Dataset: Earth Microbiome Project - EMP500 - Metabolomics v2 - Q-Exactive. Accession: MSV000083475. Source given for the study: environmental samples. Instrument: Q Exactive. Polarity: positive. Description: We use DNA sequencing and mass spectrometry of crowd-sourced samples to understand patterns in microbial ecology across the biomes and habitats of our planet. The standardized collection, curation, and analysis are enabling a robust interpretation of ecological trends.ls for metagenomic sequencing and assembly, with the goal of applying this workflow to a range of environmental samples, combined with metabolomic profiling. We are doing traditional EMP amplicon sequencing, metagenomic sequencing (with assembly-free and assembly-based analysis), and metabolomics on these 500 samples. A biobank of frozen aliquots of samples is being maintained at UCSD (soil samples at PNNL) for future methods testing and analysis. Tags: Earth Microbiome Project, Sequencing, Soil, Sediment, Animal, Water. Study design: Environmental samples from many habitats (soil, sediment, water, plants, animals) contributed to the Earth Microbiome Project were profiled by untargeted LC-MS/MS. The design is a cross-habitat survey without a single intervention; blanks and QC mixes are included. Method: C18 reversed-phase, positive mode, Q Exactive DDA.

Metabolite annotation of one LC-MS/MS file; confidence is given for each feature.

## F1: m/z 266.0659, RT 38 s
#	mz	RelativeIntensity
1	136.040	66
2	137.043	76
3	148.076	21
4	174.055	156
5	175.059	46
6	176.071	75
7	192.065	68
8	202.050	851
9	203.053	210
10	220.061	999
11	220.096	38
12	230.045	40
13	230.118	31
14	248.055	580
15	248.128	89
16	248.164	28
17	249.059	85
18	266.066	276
C12H12NO6+; most likely C12H11NO6 as [M+H]+. No structure assigned.
Peak formulas, by exact mass: 136.040: C7H6NO2+; 174.055: C10H8NO2+ loss of C2H4O4; 176.071: C10H10NO2+ loss of C2H2O4; 192.065: C10H10NO3+ loss of C2H2O3; 202.050: C11H8NO3+ loss of CH2O2 + H2O; 220.061: C11H10NO4+ loss of CH2O2; 230.045: C12H8NO4+ loss of 2 H2O; 248.055: C12H10NO5+ loss of H2O; 266.066: C12H12NO6+ (precursor)

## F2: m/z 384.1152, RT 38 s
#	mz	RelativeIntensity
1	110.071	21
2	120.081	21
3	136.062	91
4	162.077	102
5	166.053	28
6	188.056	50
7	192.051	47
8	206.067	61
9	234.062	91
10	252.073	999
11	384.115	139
[M+H]+ of S-N6-succinyladenosine (C14H17N5O8); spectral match. O=C(O)CC(Nc1ncnc2c1ncn2C1OC(CO)C(O)C1O)C(=O)O.
Peak formulas, by exact mass: 136.062: C5H6N5+ protonated adenine; 162.077: C7H8N5+; 188.056: C8H6N5O+; 206.067: C8H8N5O2+; 234.062: C9H8N5O3+; 252.073: C9H10N5O4+; 384.115: C14H18N5O8+ (precursor)

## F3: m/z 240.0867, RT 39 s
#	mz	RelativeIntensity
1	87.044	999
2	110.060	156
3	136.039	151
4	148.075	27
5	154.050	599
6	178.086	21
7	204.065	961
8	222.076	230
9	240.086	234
C11H14NO5+; most likely C11H13NO5 as [M+H]+. No structure assigned.
Peak formulas, by exact mass: 87.044: C4H7O2+; 110.060: C6H8NO+; 136.039: C7H6NO2+; 154.050: C7H8NO3+ loss of C4H6O2; 204.065: C11H10NO3+ loss of 2 H2O; 222.076: C11H12NO4+ loss of H2O; 240.086: C11H14NO5+ (precursor)
Chance of each structure for C11H13NO5 [M+H]+: O=C(O)CCCNc1cc(C(=O)O)ccc1O (in silico) 0.13; Nc1ccc(C(=O)O)cc1OCCCC(=O)O (in silico) 0.04; other 0.83

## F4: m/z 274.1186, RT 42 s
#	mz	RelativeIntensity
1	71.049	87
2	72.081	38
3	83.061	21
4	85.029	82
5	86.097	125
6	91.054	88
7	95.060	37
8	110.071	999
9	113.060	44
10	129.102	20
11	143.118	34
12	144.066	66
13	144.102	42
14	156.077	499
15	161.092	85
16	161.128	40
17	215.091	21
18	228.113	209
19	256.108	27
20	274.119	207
C14H15N3O3, [M+H]+: O=C(Cc1ccccc1)NC(Cc1cnc[nH]1)C(=O)O or an isomer (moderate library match).
Peak formulas, by exact mass: 83.061: C4H7N2+; 91.054: C7H7+; 95.060: C5H7N2+; 110.071: C5H8N3+; 156.077: C6H10N3O2+; 228.113: C13H14N3O+ loss of CH2O2; 256.108: C14H14N3O2+ loss of H2O; 274.119: C14H16N3O3+ (precursor)

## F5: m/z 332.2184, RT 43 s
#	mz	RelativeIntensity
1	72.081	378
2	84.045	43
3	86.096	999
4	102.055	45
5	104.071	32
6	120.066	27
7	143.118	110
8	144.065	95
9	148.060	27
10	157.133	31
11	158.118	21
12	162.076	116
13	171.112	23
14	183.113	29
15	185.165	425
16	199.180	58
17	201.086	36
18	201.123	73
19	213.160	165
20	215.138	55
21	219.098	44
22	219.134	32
C15H30N3O5+; most likely C15H29N3O5 as [M+H]+. No structure assigned.
Peak formulas, by exact mass: 72.081: C4H10N+; 84.045: C4H6NO+; 86.096: C5H12N+; 102.055: C4H8NO2+; 143.118: C7H15N2O+; 144.065: C6H10NO3+; 162.076: C6H12NO4+; 185.165: C10H21N2O+; 199.180: C11H23N2O+; 201.123: C9H17N2O3+; 213.160: C11H21N2O2+; 215.138: C10H19N2O3+; 219.098: C8H15N2O5+
Chance of each structure for C15H29N3O5 [M+H]+: Leu-Val-Thr, CC(C)CC(N)C(=O)NC(C(=O)NC(C(=O)O)C(C)O)C(C)C 0.09; Ile-Val-Thr, CCC(C)C(N)C(=O)NC(C(=O)NC(C(=O)O)C(C)O)C(C)C 0.03; other 0.88

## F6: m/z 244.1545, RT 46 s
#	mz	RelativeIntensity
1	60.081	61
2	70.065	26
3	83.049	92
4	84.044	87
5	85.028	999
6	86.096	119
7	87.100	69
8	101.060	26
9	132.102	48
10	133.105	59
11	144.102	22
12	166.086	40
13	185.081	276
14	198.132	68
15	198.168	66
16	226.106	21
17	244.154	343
Level 3: CAR 5:1 | C12H21NO4 | [M+H]+.
Peak formulas, by exact mass: 60.081: C3H10N+; 83.049: C5H7O+; 84.044: C4H6NO+; 85.028: C4H5O2+; 86.096: C5H12N+; 132.102: C6H14NO2+; 185.081: C9H13O4+ loss of C3H9N; 244.154: C12H22NO4+ (precursor)

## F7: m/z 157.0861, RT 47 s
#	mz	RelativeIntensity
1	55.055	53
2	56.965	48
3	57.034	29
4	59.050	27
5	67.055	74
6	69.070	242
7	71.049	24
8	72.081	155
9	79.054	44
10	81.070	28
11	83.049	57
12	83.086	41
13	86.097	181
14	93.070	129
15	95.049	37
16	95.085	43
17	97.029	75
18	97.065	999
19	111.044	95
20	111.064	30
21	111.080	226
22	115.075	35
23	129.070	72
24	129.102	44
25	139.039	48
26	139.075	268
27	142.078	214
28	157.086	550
The ion is best explained as C8H13O3+.
Peak formulas, by exact mass: 55.055: C4H7+; 67.055: C5H7+ loss of C3H6O3; 69.070: C5H9+ loss of C3H4O3; 79.054: C6H7+ loss of C2H6O3; 83.049: C5H7O+ loss of C3H6O2; 83.086: C6H11+ loss of C2H2O3; 93.070: C7H9+ loss of CH2O2 + H2O; 95.085: C7H11+ loss of CH2O3; 97.029: C5H5O2+ loss of C3H8O; 97.065: C6H9O+ loss of C2H4O2; 111.044: C6H7O2+ loss of C2H6O; 111.080: C7H11O+ loss of CH2O2; 139.075: C8H11O2+ loss of H2O; 157.086: C8H13O3+ (precursor)

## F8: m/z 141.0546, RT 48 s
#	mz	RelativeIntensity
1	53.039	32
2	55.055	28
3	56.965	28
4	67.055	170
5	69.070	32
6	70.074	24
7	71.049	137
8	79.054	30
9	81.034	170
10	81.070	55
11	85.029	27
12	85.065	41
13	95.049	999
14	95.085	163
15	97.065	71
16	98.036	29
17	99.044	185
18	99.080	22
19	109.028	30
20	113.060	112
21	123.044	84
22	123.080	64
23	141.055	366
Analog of 2-(hydroxymethyl)benzoic acid (O=C(O)c1ccccc1CO); mass difference -12.0000, -C. So [M+H]+ of C7H8O3. The scaffold is a hypothesis.
Peak formulas, by exact mass: 53.039: C4H5+ loss of C3H4O3; 55.055: C4H7+ loss of C3H2O3; 67.055: C5H7+ loss of C2H2O3; 69.070: C5H9+ loss of C2O3; 71.049: C4H7O+ loss of C3H2O2; 79.054: C6H7+ loss of CH2O3; 81.034: C5H5O+ loss of C2H4O2; 85.029: C4H5O2+ loss of C3H4O; 85.065: C5H9O+ loss of C2O2; 95.049: C6H7O+ loss of CH2O2; 97.065: C6H9O+ loss of CO2; 99.044: C5H7O2+ loss of C2H2O; 109.028: C6H5O2+ loss of CH4O; 113.060: C6H9O2+ loss of CO; 123.044: C7H7O2+ loss of H2O; 141.055: C7H9O3+ (precursor)

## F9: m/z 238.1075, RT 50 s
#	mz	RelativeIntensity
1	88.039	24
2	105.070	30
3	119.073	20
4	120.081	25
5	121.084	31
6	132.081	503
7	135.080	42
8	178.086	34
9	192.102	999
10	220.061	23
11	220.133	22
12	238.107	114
C12H16NO4+; most likely C12H15NO4 as [M+H]+. No structure assigned.
Peak formulas, by exact mass: 132.081: C9H10N+; 135.080: C9H11O+; 192.102: C11H14NO2+ loss of CH2O2; 238.107: C12H16NO4+ (precursor)
Chance of each structure for C12H15NO4 [M+H]+: 2-(2-carboxyethylamino)-3-phenylpropanoic acid, O=C(O)CCNC(Cc1ccccc1)C(=O)O (in silico) 0.22; other 0.78

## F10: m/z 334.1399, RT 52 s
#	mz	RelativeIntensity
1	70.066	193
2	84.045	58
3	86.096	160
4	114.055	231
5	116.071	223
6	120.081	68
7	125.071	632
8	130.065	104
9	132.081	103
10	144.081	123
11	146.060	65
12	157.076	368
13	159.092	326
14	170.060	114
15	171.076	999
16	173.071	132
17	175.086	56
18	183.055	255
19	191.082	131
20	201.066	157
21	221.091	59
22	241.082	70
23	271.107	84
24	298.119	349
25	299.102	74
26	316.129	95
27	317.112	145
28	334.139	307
C16H20N3O5+; most likely C16H19N3O5 as [M+H]+. No structure assigned.
Peak formulas, by exact mass: 70.066: C4H8N+; 84.045: C4H6NO+; 86.096: C5H12N+; 114.055: C5H8NO2+; 116.071: C5H10NO2+; 120.081: C8H10N+; 125.071: C6H9N2O+; 130.065: C9H8N+; 132.081: C9H10N+; 144.081: C10H10N+; 146.060: C9H8NO+; 157.076: C10H9N2+; 159.092: C10H11N2+; 170.060: C11H8NO+; 171.076: C7H11N2O3+; 173.071: C10H9N2O+; 175.086: C10H11N2O+; 183.055: C11H7N2O+; 191.082: C10H11N2O2+; 201.066: C11H9N2O2+; 221.091: C11H13N2O3+; 241.082: C10H13N2O5+ loss of C6H7N; 298.119: C16H16N3O3+ loss of 2 H2O; 299.102: C16H15N2O4+ loss of H2O + NH3; 316.129: C16H18N3O4+ loss of H2O; 317.112: C16H17N2O5+ loss of NH3; 334.139: C16H20N3O5+ (precursor)
Chance of each structure for C16H19N3O5 [M+H]+: NC(CC1(O)C(=O)Nc2ccccc21)C(=O)N1CCCC1C(=O)O (in silico) 0.18; other 0.82

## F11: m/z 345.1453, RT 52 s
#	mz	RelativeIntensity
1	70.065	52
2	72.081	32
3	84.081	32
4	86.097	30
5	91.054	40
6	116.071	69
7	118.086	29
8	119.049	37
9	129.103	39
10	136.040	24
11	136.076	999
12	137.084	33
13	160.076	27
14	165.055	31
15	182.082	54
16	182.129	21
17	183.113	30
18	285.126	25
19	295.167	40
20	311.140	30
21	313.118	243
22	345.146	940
C18H20N2O5, [M+H]+: Tyr-Tyr or an isomer (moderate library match). C(O)(=NC(Cc1ccc(O)cc1)C(=O)O)C(N)Cc1ccc(O)cc1.
Peak formulas, by exact mass: 91.054: C7H7+; 119.049: C8H7O+; 136.076: C8H10NO+; 165.055: C9H9O3+; 182.082: C9H12NO3+; 345.146: C18H21N2O5+ (precursor)

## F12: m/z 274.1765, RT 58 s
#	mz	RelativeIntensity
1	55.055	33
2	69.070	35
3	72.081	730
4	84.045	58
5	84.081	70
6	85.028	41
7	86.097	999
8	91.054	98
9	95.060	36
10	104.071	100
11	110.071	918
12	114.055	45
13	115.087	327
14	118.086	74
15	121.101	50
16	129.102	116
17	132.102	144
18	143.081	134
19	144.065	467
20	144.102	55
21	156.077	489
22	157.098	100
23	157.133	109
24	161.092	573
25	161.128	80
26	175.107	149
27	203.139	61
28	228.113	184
C12H24N3O4+; most likely C12H23N3O4 as [M+H]+. No structure assigned.
Peak formulas, by exact mass: 72.081: C4H10N+; 84.045: C4H6NO+; 84.081: C5H10N+; 85.028: C4H5O2+; 86.097: C5H12N+; 91.054: C7H7+; 104.071: C4H10NO2+; 110.071: C5H8N3+; 114.055: C5H8NO2+; 115.087: C5H11N2O+; 118.086: C5H12NO2+; 129.102: C6H13N2O+; 132.102: C6H14NO2+; 143.081: C6H11N2O2+; 144.065: C6H10NO3+; 144.102: C7H14NO2+; 156.077: C6H10N3O2+; 157.098: C7H13N2O2+; 157.133: C8H17N2O+; 161.092: C6H13N2O3+; 175.107: C7H15N2O3+ loss of C5H9NO; 203.139: C9H19N2O3+ loss of C3H5NO

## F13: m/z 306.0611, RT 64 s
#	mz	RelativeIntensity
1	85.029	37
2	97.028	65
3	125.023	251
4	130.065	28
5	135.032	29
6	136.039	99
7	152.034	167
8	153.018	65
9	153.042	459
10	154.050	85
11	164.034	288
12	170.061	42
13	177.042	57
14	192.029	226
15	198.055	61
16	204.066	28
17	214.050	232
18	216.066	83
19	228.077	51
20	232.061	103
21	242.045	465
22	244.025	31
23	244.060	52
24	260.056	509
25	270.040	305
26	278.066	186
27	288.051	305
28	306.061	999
C14H12NO7+; most likely C14H11NO7 as [M+H]+. No structure assigned.
Peak formulas, by exact mass: 85.029: C4H5O2+; 97.028: C5H5O2+; 125.023: C6H5O3+; 130.065: C9H8N+; 136.039: C7H6NO2+; 152.034: C7H6NO3+; 153.018: C7H5O4+; 153.042: C7H7NO3+•; 154.050: C7H8NO3+; 164.034: C8H6NO3+; 170.061: C11H8NO+; 177.042: C9H7NO3+•; 192.029: C9H6NO4+; 198.055: C12H8NO2+; 204.066: C11H10NO3+; 214.050: C12H8NO3+ loss of C2H4O4; 216.066: C12H10NO3+ loss of C2H2O4; 232.061: C12H10NO4+ loss of C2H2O3; 242.045: C13H8NO4+ loss of CH2O2 + H2O; 244.060: C13H10NO4+ loss of CH2O3; 260.056: C13H10NO5+ loss of CH2O2; 270.040: C14H8NO5+ loss of 2 H2O; 278.066: C13H12NO6+ loss of CO; 288.051: C14H10NO6+ loss of H2O; 306.061: C14H12NO7+ (precursor)

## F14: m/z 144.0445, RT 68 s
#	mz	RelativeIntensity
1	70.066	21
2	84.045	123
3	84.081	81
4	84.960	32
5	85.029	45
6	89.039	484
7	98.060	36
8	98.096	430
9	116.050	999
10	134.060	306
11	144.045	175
Ion formula C9H6NO+; adduct and structure open.
Peak formulas, by exact mass: 89.039: C7H5+ loss of C2HNO; 116.050: C8H6N+ loss of CO; 144.045: C9H6NO+ (precursor)
Chance of each structure for C9H7NO2 [M+H-H2O]+: Indole-2-carboxylic acid, O=C(O)c1cc2ccccc2[nH]1 0.21; other 0.79

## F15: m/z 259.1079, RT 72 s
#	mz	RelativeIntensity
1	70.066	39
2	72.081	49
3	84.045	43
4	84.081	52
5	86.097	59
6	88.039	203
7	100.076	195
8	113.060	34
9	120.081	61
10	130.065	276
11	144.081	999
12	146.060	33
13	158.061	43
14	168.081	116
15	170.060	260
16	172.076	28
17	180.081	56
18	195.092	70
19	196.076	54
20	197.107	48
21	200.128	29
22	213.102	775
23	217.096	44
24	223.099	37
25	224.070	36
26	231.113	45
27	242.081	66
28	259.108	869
C14H15N2O3+; most likely C14H14N2O3 as [M+H]+. No structure assigned.
Peak formulas, by exact mass: 72.081: C4H10N+; 84.045: C4H6NO+; 84.081: C5H10N+; 88.039: C3H6NO2+; 100.076: C5H10NO+; 120.081: C8H10N+; 130.065: C9H8N+; 144.081: C10H10N+; 158.061: C10H8NO+; 168.081: C12H10N+ loss of C2H5NO3; 170.060: C11H8NO+ loss of C3H7NO2; 180.081: C13H10N+ loss of CH5NO3; 195.092: C13H11N2+ loss of CH2O2 + H2O; 196.076: C13H10NO+ loss of CH5NO2; 197.107: C13H13N2+ loss of CH2O3; 213.102: C13H13N2O+ loss of CH2O2; 217.096: C12H13N2O2+ loss of C2H2O; 231.113: C13H15N2O2+ loss of CO; 242.081: C14H12NO3+ loss of NH3; 259.108: C14H15N2O3+ (precursor)

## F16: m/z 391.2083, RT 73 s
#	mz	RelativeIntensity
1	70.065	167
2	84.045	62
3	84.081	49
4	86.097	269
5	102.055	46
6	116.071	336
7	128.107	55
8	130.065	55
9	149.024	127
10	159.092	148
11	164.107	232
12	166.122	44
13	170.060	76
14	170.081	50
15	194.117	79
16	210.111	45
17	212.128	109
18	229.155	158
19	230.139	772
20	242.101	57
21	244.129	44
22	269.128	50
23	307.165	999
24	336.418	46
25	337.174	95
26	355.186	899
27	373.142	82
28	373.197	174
C17H31N2O8+; most likely C17H30N2O8 as [M+H]+. No structure assigned. Likely class: Carboxylic acids and derivatives.
Peak formulas, by exact mass: 70.065: C4H8N+; 84.045: C4H6NO+; 84.081: C5H10N+; 86.097: C5H12N+; 102.055: C4H8NO2+; 116.071: C5H10NO2+; 128.107: C7H14NO+; 130.065: C9H8N+; 149.024: C8H5O3+; 159.092: C10H11N2+; 164.107: C10H14NO+; 166.122: C10H16NO+; 170.060: C11H8NO+; 170.081: C8H12NO3+; 194.117: C11H16NO2+; 212.128: C11H18NO3+; 229.155: C11H21N2O3+; 230.139: C11H20NO4+; 307.165: C16H23N2O4+ loss of CH8O4; 355.186: C17H27N2O6+ loss of 2 H2O; 373.197: C17H29N2O7+ loss of H2O
Chance of each structure for C17H30N2O8 [M+H]+: CC(C)CC(NCC(=O)C(O)C(O)C(O)CO)C(=O)N1CCCC1C(=O)O (in silico) 0.15; other 0.85

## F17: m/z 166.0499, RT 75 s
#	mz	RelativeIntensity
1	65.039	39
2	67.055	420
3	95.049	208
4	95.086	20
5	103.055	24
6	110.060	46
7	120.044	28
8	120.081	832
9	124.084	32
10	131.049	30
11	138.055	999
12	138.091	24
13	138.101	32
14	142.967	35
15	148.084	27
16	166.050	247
Ion formula C8H8NO3+; adduct and structure open.
Peak formulas, by exact mass: 67.055: C5H7+ loss of C3HNO3; 95.049: C6H7O+ loss of C2HNO2; 110.060: C6H8NO+ loss of C2O2; 138.055: C7H8NO2+ loss of CO; 166.050: C8H8NO3+ (precursor)

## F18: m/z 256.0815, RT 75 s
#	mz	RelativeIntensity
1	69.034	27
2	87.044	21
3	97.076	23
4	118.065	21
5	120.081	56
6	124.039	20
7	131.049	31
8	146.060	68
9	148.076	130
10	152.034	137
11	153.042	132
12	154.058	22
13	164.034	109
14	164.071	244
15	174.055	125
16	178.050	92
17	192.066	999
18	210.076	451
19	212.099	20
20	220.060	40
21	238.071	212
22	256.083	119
C11H14NO6+; most likely C11H13NO6 as [M+H]+. No structure assigned.
Peak formulas, by exact mass: 120.081: C8H10N+; 146.060: C9H8NO+; 148.076: C9H10NO+; 152.034: C7H6NO3+; 153.042: C7H7NO3+•; 164.034: C8H6NO3+ loss of C3H8O3; 164.071: C9H10NO2+ loss of C2H4O4; 174.055: C10H8NO2+ loss of CH6O4; 178.050: C9H8NO3+ loss of C2H6O3; 192.066: C10H10NO3+ loss of CH2O2 + H2O; 210.076: C10H12NO4+ loss of CH2O2; 220.060: C11H10NO4+ loss of 2 H2O; 238.071: C11H12NO5+ loss of H2O; 256.083: C11H14NO6+ (precursor)
Chance of each structure for C11H13NO6 [M+H]+: CC(O)C(Nc1cc(C(=O)O)ccc1O)C(=O)O (in silico) 0.17; other 0.83

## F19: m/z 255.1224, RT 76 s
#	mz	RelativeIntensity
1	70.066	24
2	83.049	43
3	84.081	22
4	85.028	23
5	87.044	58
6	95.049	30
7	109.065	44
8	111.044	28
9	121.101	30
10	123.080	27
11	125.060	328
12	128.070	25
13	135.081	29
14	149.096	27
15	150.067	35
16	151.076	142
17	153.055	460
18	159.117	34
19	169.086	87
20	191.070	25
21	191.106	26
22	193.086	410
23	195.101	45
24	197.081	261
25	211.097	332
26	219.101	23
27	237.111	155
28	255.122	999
Formula C13H18O5 ([M+H]+), rings plus double bonds: 5. No structure assigned.
Peak formulas, by exact mass: 83.049: C5H7O+; 85.028: C4H5O2+; 87.044: C4H7O2+; 95.049: C6H7O+; 109.065: C7H9O+; 111.044: C6H7O2+; 123.080: C8H11O+; 125.060: C7H9O2+; 135.081: C9H11O+; 149.096: C10H13O+; 151.076: C9H11O2+; 153.055: C8H9O3+; 169.086: C9H13O3+ loss of C4H6O2; 191.070: C11H11O3+ loss of C2H8O2; 191.106: C12H15O2+ loss of CH2O2 + H2O; 193.086: C11H13O3+ loss of C2H6O2; 195.101: C11H15O3+ loss of C2H4O2; 197.081: C10H13O4+ loss of C3H6O; 211.097: C11H15O4+ loss of C2H4O; 219.101: C13H15O3+ loss of 2 H2O; 237.111: C13H17O4+ loss of H2O; 255.122: C13H19O5+ (precursor)

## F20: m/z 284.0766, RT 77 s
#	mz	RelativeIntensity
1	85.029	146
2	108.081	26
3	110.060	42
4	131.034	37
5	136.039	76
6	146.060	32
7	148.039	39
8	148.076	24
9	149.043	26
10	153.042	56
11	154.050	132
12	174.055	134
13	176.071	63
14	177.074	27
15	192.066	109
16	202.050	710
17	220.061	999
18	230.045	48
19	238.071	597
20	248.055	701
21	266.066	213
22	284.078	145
C12H14NO7+; most likely C12H13NO7 as [M+H]+. No structure assigned. Likely class: Carboxylic acids and derivatives.
Peak formulas, by exact mass: 85.029: C4H5O2+; 110.060: C6H8NO+; 136.039: C7H6NO2+; 154.050: C7H8NO3+; 174.055: C10H8NO2+; 176.071: C10H10NO2+; 192.066: C10H10NO3+ loss of C2H4O4; 202.050: C11H8NO3+ loss of CH6O4; 220.061: C11H10NO4+ loss of CH2O2 + H2O; 230.045: C12H8NO4+ loss of 3 H2O; 238.071: C11H12NO5+ loss of CH2O2; 248.055: C12H10NO5+ loss of 2 H2O; 266.066: C12H12NO6+ loss of H2O; 284.078: C12H14NO7+ (precursor)
Chance of each structure for C12H13NO7 [M+H]+: O=C(O)CCC(Nc1cc(C(=O)O)ccc1O)C(=O)O 0.21; O=C(O)CCC(Nc1c(O)cccc1C(=O)O)C(=O)O 0.04; other 0.75

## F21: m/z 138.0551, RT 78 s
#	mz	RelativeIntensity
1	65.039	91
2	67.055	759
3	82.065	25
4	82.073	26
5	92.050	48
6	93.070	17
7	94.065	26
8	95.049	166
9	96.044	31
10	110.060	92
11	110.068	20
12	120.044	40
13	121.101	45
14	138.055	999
Ion formula C7H8NO2+; adduct and structure open.
Peak formulas, by exact mass: 65.039: C5H5+ loss of C2H3NO2; 67.055: C5H7+ loss of C2HNO2; 92.050: C6H6N+ loss of CH2O2; 95.049: C6H7O+ loss of HNCO; 96.044: C5H6NO+ loss of C2H2O; 110.060: C6H8NO+ loss of CO; 120.044: C7H6NO+ loss of H2O; 138.055: C7H8NO2+ (precursor)

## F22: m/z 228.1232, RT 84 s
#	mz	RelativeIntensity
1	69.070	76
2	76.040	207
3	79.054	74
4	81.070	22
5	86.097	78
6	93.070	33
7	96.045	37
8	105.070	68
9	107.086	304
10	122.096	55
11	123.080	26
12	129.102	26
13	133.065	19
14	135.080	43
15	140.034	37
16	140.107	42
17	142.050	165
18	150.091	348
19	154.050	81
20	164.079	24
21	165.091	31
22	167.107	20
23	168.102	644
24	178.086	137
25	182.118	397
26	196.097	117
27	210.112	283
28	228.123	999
Ion formula C11H18NO4+; adduct and structure open.
Peak formulas, by exact mass: 69.070: C5H9+; 76.040: C2H6NO2+; 79.054: C6H7+; 86.097: C5H12N+; 93.070: C7H9+; 96.045: C5H6NO+; 105.070: C8H9+; 107.086: C8H11+; 122.096: C8H12N+; 123.080: C8H11O+; 135.080: C9H11O+ loss of C2H7NO3; 140.034: C6H6NO3+ loss of C5H12O; 140.107: C8H14NO+ loss of C3H4O3; 142.050: C6H8NO3+ loss of C5H10O; 150.091: C9H12NO+ loss of C2H6O3; 154.050: C7H8NO3+ loss of C4H10O; 165.091: C10H13O2+ loss of CH5NO2; 168.102: C9H14NO2+ loss of C2H4O2; 178.086: C10H12NO2+ loss of CH6O2; 182.118: C10H16NO2+ loss of CH2O2; 196.097: C10H14NO3+ loss of CH4O; 210.112: C11H16NO3+ loss of H2O; 228.123: C11H18NO4+ (precursor)
